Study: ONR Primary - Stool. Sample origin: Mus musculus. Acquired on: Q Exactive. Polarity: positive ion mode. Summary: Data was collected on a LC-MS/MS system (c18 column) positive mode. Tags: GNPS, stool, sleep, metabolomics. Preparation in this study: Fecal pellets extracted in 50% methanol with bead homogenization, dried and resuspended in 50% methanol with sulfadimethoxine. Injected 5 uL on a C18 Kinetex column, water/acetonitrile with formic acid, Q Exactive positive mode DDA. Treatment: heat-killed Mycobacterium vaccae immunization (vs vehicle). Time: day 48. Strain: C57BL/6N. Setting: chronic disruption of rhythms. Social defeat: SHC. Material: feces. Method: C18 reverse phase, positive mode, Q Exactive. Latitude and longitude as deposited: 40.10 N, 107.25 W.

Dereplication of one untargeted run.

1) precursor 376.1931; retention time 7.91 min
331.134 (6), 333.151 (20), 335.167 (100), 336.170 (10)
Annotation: No confident match or formula.

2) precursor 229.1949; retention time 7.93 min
93.070 (1, C7H9+ (C10H16 lost)), 95.086 (3, C7H11+ (C10H14 lost)), 107.086 (4, C8H11+ (C9H14 lost)), 109.101 (2, C8H13+ (C9H12 lost)), 119.085 (2, C9H11+ (C8H14 lost)), 121.101 (5, C9H13+ (C8H12 lost)), 131.085 (1, C10H11+ (C7H14 lost)), 133.101 (6, C10H13+ (C7H12 lost)), 135.117 (2, C10H15+ (C7H10 lost)), 145.101 (3, C11H13+ (C6H12 lost)), 147.117 (4, C11H15+ (C6H10 lost)), 148.087 (2), 149.081 (1), 159.117 (9, C12H15+ (C5H10 lost)), 173.132 (10, C13H17+ (C4H8 lost)), 187.148 (4, C14H19+ (C3H6 lost)), 200.156 (1, C15H20+•), 229.195 (100, C17H25+ precursor)
Annotation: Composition C17H25+; not identified further.

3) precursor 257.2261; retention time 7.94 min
69.070 (18, C5H9+ (C14H20 lost)), 80.948 (8), 95.086 (8, C7H11+ (C12H18 lost)), 97.101 (4, C7H13+ (C12H16 lost)), 105.070 (4, C8H9+ (C11H20 lost)), 111.117 (31, C8H15+ (C11H14 lost)), 121.101 (7, C9H13+ (C10H16 lost)), 133.101 (20, C10H13+ (C9H16 lost)), 135.117 (7, C10H15+ (C9H14 lost)), 145.111 (4), 147.117 (26, C11H15+ (C8H14 lost)), 187.148 (8, C14H19+ (C5H10 lost)), 201.164 (8, C15H21+ (C4H8 lost)), 238.753 (5), 257.226 (100, C19H29+ precursor)
Annotation: Composition C19H29+; not identified further.

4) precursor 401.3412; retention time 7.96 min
69.070 (7, C5H9+), 81.070 (10, C6H9+), 95.086 (10, C7H11+), 97.065 (100, C6H9O+), 109.065 (91, C7H9O+), 109.102 (7, C8H13+), 123.080 (6, C8H11O+), 133.102 (6, C10H13+), 135.117 (5, C10H15+), 291.075 (4), 299.235 (9), 311.298 (5), 383.331 (9, C27H43O+ (H2O lost)), 401.342 (47, C27H45O2+ precursor)
Annotation: Composition C27H45O2+; not identified further. Likely class: Steroids and steroid derivatives.

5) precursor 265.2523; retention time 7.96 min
55.055 (19, C4H7+), 57.070 (19, C4H9+), 67.055 (18, C5H7+ (C13H26O lost)), 69.070 (56, C5H9+ (C13H24O lost)), 81.070 (45, C6H9+ (C12H24O lost)), 83.086 (43, C6H11+ (C12H22O lost)), 93.070 (19, C7H9+ (C11H24O lost)), 95.086 (51, C7H11+ (C11H22O lost)), 97.065 (15, C6H9O+ (C12H24 lost)), 97.101 (43, C7H13+ (C11H20O lost)), 107.086 (20, C8H11+ (C10H22O lost)), 109.101 (35, C8H13+ (C10H20O lost)), 111.117 (18, C8H15+ (C10H18O lost)), 121.101 (33, C9H13+ (C9H20O lost)), 135.117 (37, C10H15+ (C8H18O lost)), 149.133 (27, C11H17+ (C7H16O lost)), 247.242 (44, C18H31+ (H2O lost)), 265.252 (100, C18H33O+ precursor)
Annotation: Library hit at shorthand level: FA 18:1 | C18H34O2 | [M+H-H2O]+. Belongs to fatty acid.

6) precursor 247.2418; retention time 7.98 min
67.055 (19, C5H7+ (C13H24 lost)), 69.070 (10, C5H9+ (C13H22 lost)), 79.054 (16, C6H7+ (C12H24 lost)), 81.070 (31, C6H9+ (C12H22 lost)), 83.086 (9, C6H11+ (C12H20 lost)), 93.070 (33, C7H9+ (C11H22 lost)), 95.086 (35, C7H11+ (C11H20 lost)), 107.086 (33, C8H11+ (C10H20 lost)), 109.101 (20, C8H13+ (C10H18 lost)), 121.101 (54, C9H13+ (C9H18 lost)), 123.117 (8, C9H15+ (C9H16 lost)), 124.087 (19), 135.117 (57, C10H15+ (C8H16 lost)), 149.133 (34, C11H17+ (C7H14 lost)), 163.148 (25, C12H19+ (C6H12 lost)), 177.164 (11, C13H21+ (C5H10 lost)), 191.179 (10, C14H23+ (C4H8 lost)), 247.242 (100, C18H31+ precursor)
Annotation: Composition C18H31+; not identified further.

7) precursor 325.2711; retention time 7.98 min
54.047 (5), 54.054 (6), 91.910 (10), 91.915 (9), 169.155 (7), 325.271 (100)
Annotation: No confident match or formula.

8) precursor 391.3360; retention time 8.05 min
81.070 (10, C6H9+), 95.086 (23, C7H11+), 109.101 (10, C8H13+), 121.101 (22, C9H13+), 123.117 (8, C9H15+), 133.101 (7, C10H13+), 145.102 (12, C11H13+), 159.117 (7, C12H15+), 163.149 (7, C12H19+), 170.959 (8), 185.132 (8, C14H17+), 187.148 (7, C14H19+), 199.148 (32, C15H19+ (C14H24 lost)), 201.164 (56, C15H21+ (C14H22 lost)), 215.180 (11, C16H23+ (C13H20 lost)), 241.196 (8, C18H25+ (C11H18 lost)), 360.994 (7), 391.336 (100, C29H43+ precursor)
Annotation: Composition C29H43+; not identified further. This ion alone may not settle the call.

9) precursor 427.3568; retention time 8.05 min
95.085 (56, C7H11+), 107.086 (46, C8H11+), 109.101 (40, C8H13+), 119.085 (49, C9H11+), 121.101 (75, C9H13+), 133.101 (43, C10H13+), 147.117 (43, C11H15+), 163.148 (38, C12H19+), 165.091 (44, C10H13O2+), 173.132 (39, C13H17+), 175.148 (72, C13H19+), 177.164 (76, C13H21+), 187.148 (46, C14H19+), 189.164 (57, C14H21+), 201.164 (100, C15H21+), 215.180 (76, C16H23+), 409.346 (68, C29H45O+ (H2O lost)), 427.359 (62, C29H47O2+ precursor)
Annotation: Composition C29H47O2+; not identified further.

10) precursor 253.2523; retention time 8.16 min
55.055 (7, C4H7+ (C13H26O lost)), 57.070 (87, C4H9+ (C13H24O lost)), 67.055 (28, C5H7+ (C12H26O lost)), 69.070 (13, C5H9+ (C12H24O lost)), 69.991 (3), 71.086 (100, C5H11+ (C12H22O lost)), 73.065 (6, C4H9O+ (C13H24 lost)), 81.070 (70, C6H9+ (C11H24O lost)), 83.086 (11, C6H11+ (C11H22O lost)), 95.085 (28, C7H11+ (C10H22O lost)), 97.101 (12, C7H13+ (C10H20O lost)), 109.101 (30, C8H13+ (C9H20O lost)), 111.116 (4, C8H15+ (C9H18O lost)), 123.117 (32, C9H15+ (C8H18O lost)), 141.127 (59, C9H17O+ (C8H16 lost)), 187.983 (3), 235.244 (4), 253.253 (28, C17H33O+ precursor)
Annotation: Composition C17H33O+; not identified further. Likely class: Fatty Acyls.

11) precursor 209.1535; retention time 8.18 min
67.055 (39, C5H7+ (C8H14O2 lost)), 79.054 (20, C6H7+ (C7H14O2 lost)), 81.070 (100, C6H9+ (C7H12O2 lost)), 83.086 (16, C6H11+ (C7H10O2 lost)), 93.070 (39, C7H9+ (C6H12O2 lost)), 95.086 (87, C7H11+ (C6H10O2 lost)), 97.065 (17, C6H9O+ (C7H12O lost)), 107.085 (40, C8H11+ (C5H10O2 lost)), 109.101 (18, C8H13+ (C5H8O2 lost)), 117.959 (27), 121.101 (18, C9H13+ (C4H8O2 lost)), 131.085 (24, C10H11+ (C3H10O2 lost)), 147.117 (8, C11H15+ (C2H6O2 lost)), 149.133 (39, C11H17+ (C2H4O2 lost)), 163.149 (8, C12H19+ (CH2O2 lost)), 173.133 (45, C13H17+ (2 H2O lost)), 191.143 (27, C13H19O+ (H2O lost)), 209.154 (73, C13H21O2+ precursor)
Annotation: Composition C13H21O2+; not identified further.

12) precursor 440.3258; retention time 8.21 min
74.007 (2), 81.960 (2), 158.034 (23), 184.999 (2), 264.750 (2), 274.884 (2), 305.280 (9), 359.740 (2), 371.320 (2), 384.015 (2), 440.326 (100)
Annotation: Not annotated.

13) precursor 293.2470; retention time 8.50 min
56.006 (4), 67.055 (63, C5H7+), 79.054 (7, C6H7+), 81.070 (90, C6H9+), 91.912 (7), 95.086 (100, C7H11+ (C12H22O2 lost)), 103.034 (5), 107.085 (8, C8H11+ (C11H22O2 lost)), 109.101 (53, C8H13+ (C11H20O2 lost)), 121.102 (7, C9H13+ (C10H20O2 lost)), 123.117 (46, C9H15+ (C10H18O2 lost)), 137.132 (8, C10H17+ (C9H16O2 lost)), 149.132 (5, C11H17+ (C8H16O2 lost)), 261.221 (8, C18H29O+ (CH4O lost)), 293.248 (41, C19H33O2+ precursor)
Annotation: Composition C19H33O2+; not identified further. Likely class: Fatty Acyls.

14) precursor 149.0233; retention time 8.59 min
62.087 (3), 65.039 (3, C5H5+ (C3O3 lost)), 80.948 (3), 105.033 (4, C7H5O+ (CO2 lost)), 107.061 (6), 117.866 (3), 121.029 (21, C7H5O2+ (CO lost)), 149.023 (100, C8H5O3+ precursor)
Annotation: Composition C8H5O3+; not identified further.

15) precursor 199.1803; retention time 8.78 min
74.097 (100, C4H12N+ (C7H11NO lost)), 83.086 (6, C6H11+ (C5H12N2O lost)), 91.054 (6, C7H7+ (C4H16N2O lost)), 100.076 (43, C5H10NO+ (C6H13N lost)), 192.186 (7), 199.180 (29, C11H23N2O+ precursor)
Annotation: Likely formula C11H22N2O ([M+H]+, ion C11H23N2O+). Likely class: Organic carbonic acids and derivatives.
Ranked candidates for C11H22N2O [M+H]+: 3-cyclohexyl-1,1-diethylurea, CCN(CC)C(=O)NC1CCCCC1 20%; other 80%

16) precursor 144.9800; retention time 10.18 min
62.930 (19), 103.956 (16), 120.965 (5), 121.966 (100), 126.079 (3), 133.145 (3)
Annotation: Not annotated.

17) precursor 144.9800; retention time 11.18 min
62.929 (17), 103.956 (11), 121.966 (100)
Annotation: Unassigned.

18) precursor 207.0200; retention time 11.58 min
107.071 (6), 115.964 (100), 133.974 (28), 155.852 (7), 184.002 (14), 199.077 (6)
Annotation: No confident match or formula.

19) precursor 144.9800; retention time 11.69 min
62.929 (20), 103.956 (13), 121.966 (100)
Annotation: No annotation.

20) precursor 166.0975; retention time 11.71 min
65.945 (2), 83.060 (2), 84.044 (51, C4H6NO+ (C4H6N2 lost)), 84.945 (2), 115.964 (9), 124.087 (29, C6H10N3+ (C2H2O lost)), 125.071 (8, C6H9N2O+ (C2H3N lost)), 125.082 (15), 126.066 (3, C5H8N3O+ (C3H4 lost)), 142.966 (7), 148.087 (10, C8H10N3+ (H2O lost)), 149.071 (12, C8H9N2O+ (NH3 lost)), 166.097 (100, C8H12N3O+ precursor)
Annotation: Composition C8H12N3O+; not identified further.

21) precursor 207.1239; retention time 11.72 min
83.061 (20, C4H7N2+ (C6H8N2O lost)), 84.044 (4, C4H6NO+ (C6H9N3 lost)), 115.964 (33), 124.087 (23, C6H10N3+ (C4H5NO lost)), 133.974 (3), 148.087 (39, C8H10N3+ (C2H5NO lost)), 165.114 (100, C8H13N4+ (C2H2O lost)), 166.098 (41, C8H12N3O+ (C2H3N lost)), 184.003 (3), 207.124 (41, C10H15N4O+ precursor)
Annotation: Composition C10H15N4O+; not identified further.

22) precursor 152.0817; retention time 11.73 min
83.060 (21, C4H7N2+ (C3H3NO lost)), 91.912 (4), 97.057 (4), 110.071 (67, C5H8N3+ (C2H2O lost)), 111.055 (14, C5H7N2O+ (C2H3N lost)), 111.067 (4), 112.063 (7), 124.087 (35, C6H10N3+ (CO lost)), 135.055 (23, C7H7N2O+ (NH3 lost)), 135.091 (4), 152.082 (100, C7H10N3O+ precursor)
Annotation: Composition C7H10N3O+; not identified further.

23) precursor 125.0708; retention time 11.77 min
83.061 (4, C4H7N2+ (C2H2O lost)), 84.044 (40, C4H6NO+ (C2H3N lost)), 107.060 (2, C6H7N2+ (H2O lost)), 116.972 (2), 125.071 (100, C6H9N2O+ precursor)
Annotation: Composition C6H9N2O+; not identified further.

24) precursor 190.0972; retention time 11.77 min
52.901 (1), 107.060 (22, C6H7N2+ (C4H5NO lost)), 108.044 (2, C6H6NO+ (C4H6N2 lost)), 108.056 (4, C5H6N3+ (C5H6O lost)), 108.063 (2), 122.071 (2, C6H8N3+ (C4H4O lost)), 132.055 (2, C7H6N3+ (C3H6O lost)), 148.087 (31, C8H10N3+ (C2H2O lost)), 149.071 (8, C8H9N2O+ (C2H3N lost)), 149.082 (16), 149.107 (3), 151.110 (2), 162.103 (2, C9H12N3+ (CO lost)), 172.087 (20, C10H10N3+ (H2O lost)), 173.081 (15), 190.097 (100, C10H12N3O+ precursor)
Annotation: Likely formula C10H11N3O ([M+H]+, ion C10H12N3O+).
Ranked candidates for C10H11N3O [M+H]+: Cc1cc(C)n2c(=O)cc(C)nc2n1 (in silico) 10%; other 90%

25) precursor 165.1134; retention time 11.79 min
59.061 (3, C2H7N2+ (C6H6N2 lost)), 66.034 (5, C4H4N+ (C4H9N3 lost)), 83.061 (72, C4H7N2+ (C4H6N2 lost)), 107.060 (14, C6H7N2+ (C2H6N2 lost)), 123.092 (5, C7H11N2+ (CH2N2 lost)), 123.964 (4), 124.087 (39, C6H10N3+ (C2H3N lost)), 125.071 (4), 125.082 (10, C5H9N4+ (C3H4 lost)), 142.967 (3), 147.092 (3), 148.087 (71, C8H10N3+ (NH3 lost)), 149.082 (2), 165.114 (100, C8H13N4+ precursor)
Annotation: Composition C8H13N4+; not identified further.

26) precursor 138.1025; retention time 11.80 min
55.055 (1, C4H7+ (C3H5N3 lost)), 56.050 (2, C3H6N+ (C4H6N2 lost)), 57.045 (1, C2H5N2+ (C5H7N lost)), 72.937 (1), 80.050 (1, C5H6N+ (C2H6N2 lost)), 90.948 (1), 96.081 (1, C6H10N+ (CH2N2 lost)), 96.938 (1), 97.076 (6, C5H9N2+ (C2H3N lost)), 98.060 (1), 98.071 (1, C4H8N3+ (C3H4 lost)), 98.096 (1, C6H12N+ (CN2 lost)), 110.072 (1, C5H8N3+ (C2H4 lost)), 113.964 (1), 121.076 (3, C7H9N2+ (NH3 lost)), 123.079 (1), 132.959 (1), 138.102 (100, C7H12N3+ precursor)
Annotation: Composition C7H12N3+; not identified further.

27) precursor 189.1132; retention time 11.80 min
66.034 (5, C4H4N+ (C6H9N3 lost)), 107.060 (54, C6H7N2+ (C4H6N2 lost)), 148.087 (60, C8H10N3+ (C2H3N lost)), 172.087 (10, C10H10N3+ (NH3 lost)), 173.082 (2), 189.114 (100, C10H13N4+ precursor)
Annotation: Composition C10H13N4+; not identified further.

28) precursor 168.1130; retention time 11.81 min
59.061 (9, C2H7N2+ (C6H7NO lost)), 86.060 (21, C4H8NO+ (C4H6N2 lost)), 109.076 (100, C6H9N2+ (C2H5NO lost)), 109.101 (9), 110.060 (12, C6H8NO+ (C2H6N2 lost)), 117.960 (25), 118.967 (13), 125.082 (20), 125.091 (9), 126.066 (9, C5H8N3O+ (C3H6 lost)), 126.077 (17), 126.103 (15, C6H12N3+ (C2H2O lost)), 127.087 (17, C6H11N2O+ (C2H3N lost)), 135.970 (9), 150.066 (9), 150.103 (9, C8H12N3+ (H2O lost)), 151.087 (18, C8H11N2O+ (NH3 lost)), 168.113 (71, C8H14N3O+ precursor)
Annotation: Likely formula C8H13N3O ([M+H]+, ion C8H14N3O+).

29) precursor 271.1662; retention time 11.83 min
67.941 (4), 107.061 (5, C6H7N2+ (C8H12N4 lost)), 124.087 (37, C6H10N3+ (C8H9N3 lost)), 148.087 (42, C8H10N3+ (C6H9N3 lost)), 189.114 (18, C10H13N4+ (C4H6N2 lost)), 200.761 (4), 230.140 (28, C12H16N5+ (C2H3N lost)), 254.141 (10), 271.166 (100, C14H19N6+ precursor)
Annotation: Best ion formula, uncertain: C14H19N6+.

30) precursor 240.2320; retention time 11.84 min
55.055 (5, C4H7+ (C11H23NO lost)), 57.070 (4, C4H9+ (C11H21NO lost)), 60.045 (33, C2H6NO+ (C13H24 lost)), 69.070 (35, C5H9+ (C10H21NO lost)), 83.086 (21, C6H11+ (C9H19NO lost)), 85.101 (5, C6H13+ (C9H17NO lost)), 94.952 (4), 97.101 (25, C7H13+ (C8H17NO lost)), 111.117 (17, C8H15+ (C7H15NO lost)), 181.196 (4, C13H25+ (C2H5NO lost)), 198.222 (62, C13H28N+ (C2H2O lost)), 205.952 (4), 240.232 (100, C15H30NO+ precursor)
Annotation: Composition C15H30NO+; not identified further.

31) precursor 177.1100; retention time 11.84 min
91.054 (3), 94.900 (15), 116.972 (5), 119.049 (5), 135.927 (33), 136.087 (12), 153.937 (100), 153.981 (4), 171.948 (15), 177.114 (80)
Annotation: Unknown.

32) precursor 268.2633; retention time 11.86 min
55.055 (5, C4H7+), 57.070 (11, C4H9+), 60.045 (23, C2H6NO+), 67.989 (4), 69.070 (32, C5H9+ (C12H25NO lost)), 71.086 (6, C5H11+ (C12H23NO lost)), 83.086 (29, C6H11+ (C11H23NO lost)), 85.101 (5, C6H13+ (C11H21NO lost)), 97.101 (11, C7H13+ (C10H21NO lost)), 109.098 (4), 111.117 (10, C8H15+ (C9H19NO lost)), 226.253 (45, C15H32N+ (C2H2O lost)), 268.263 (100, C17H34NO+ precursor)
Annotation: Composition C17H34NO+; not identified further.
